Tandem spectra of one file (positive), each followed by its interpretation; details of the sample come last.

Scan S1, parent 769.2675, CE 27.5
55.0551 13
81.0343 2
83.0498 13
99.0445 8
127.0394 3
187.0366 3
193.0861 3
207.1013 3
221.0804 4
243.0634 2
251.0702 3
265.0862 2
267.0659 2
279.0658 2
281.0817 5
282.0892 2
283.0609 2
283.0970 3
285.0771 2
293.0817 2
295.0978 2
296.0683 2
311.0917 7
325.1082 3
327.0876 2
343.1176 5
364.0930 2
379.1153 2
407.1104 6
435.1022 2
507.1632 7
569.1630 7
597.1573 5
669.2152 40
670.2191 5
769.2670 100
Main product ions: 669.2152 C32H38NaO14+, 83.0498 C5H7O+, 55.0551 C4H7+. Ion C37H46NaO16+, likely [M+Na]+ of C37H46O16; structure open. Confidence 0.98.

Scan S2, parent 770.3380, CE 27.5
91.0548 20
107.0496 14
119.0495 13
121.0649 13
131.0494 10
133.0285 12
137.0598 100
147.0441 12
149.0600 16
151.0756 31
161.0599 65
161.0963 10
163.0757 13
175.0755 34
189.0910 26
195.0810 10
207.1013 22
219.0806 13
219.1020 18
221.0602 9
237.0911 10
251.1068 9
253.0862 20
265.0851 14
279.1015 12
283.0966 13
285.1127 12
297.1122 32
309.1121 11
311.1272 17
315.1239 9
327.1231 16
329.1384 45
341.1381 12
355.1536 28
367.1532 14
Peaks explained: 329.1384 C19H21O5+, 175.0755 C11H11O2+, 161.0599 C10H9O2+, 137.0598 C8H9O2+. Ion C40H52NO14+, likely [M+NH4]+ of C40H48O14; structure open. Confidence 0.98.
Chance of each structure for C40H48O14 [M+NH4]+: 0.12 COc1cc(C(O)C(CO)Oc2ccc(C(O)C(CO)Oc3ccc(C4Oc5c(OC)cc(CCCO)cc5C4CO)cc3OC)cc2OC)ccc1O (in silico); 0.88 none of these

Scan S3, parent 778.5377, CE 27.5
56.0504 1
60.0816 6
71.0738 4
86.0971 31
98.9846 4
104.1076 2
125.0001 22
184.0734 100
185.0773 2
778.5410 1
Lipid: PC 36:6 (C44H76NO8P, [M+H]+).

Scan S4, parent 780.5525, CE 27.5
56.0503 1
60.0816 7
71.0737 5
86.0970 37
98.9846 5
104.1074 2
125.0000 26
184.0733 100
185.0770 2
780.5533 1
Main product ions: 184.0733 C5H15NO4P+, 86.0970 C5H12N+. Lipid: PC 36:5 (C44H78NO8P, [M+H]+).

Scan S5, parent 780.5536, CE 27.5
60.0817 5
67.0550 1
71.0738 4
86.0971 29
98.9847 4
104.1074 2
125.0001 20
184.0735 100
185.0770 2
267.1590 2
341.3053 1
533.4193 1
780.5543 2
Main product ions: 184.0735 C5H15NO4P+, 86.0971 C5H12N+. phosphatidylcholine; PC 36:5; C44H78NO8P; [M+H]+.

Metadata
Organism listed for the study: Schisandra chinensis
MS platform: Q Exactive
Project: Reference metabolome of Schisandra chinensis, several tissues, redundant spectra removed
